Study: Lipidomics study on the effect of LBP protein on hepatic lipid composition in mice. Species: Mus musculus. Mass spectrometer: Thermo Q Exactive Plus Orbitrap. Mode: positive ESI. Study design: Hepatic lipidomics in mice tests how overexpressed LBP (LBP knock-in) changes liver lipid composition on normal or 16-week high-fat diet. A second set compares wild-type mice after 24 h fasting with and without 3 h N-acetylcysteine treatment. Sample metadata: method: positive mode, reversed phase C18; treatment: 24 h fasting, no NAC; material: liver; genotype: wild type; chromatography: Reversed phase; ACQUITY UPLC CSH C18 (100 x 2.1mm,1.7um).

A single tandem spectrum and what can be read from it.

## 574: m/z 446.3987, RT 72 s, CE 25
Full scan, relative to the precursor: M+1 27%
84.9117 1
119.0854 9 <C9H11+>
135.0804 3 <C9H11O+>
281.1376 1
415.2132 1
428.3899 1 <C29H50NO+ loss of H2O>
446.3992 100 <precursor>

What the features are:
574 (446.3987): Ion C29H52NO2+; neutral C29H51NO2, RDBE 5; structure open.
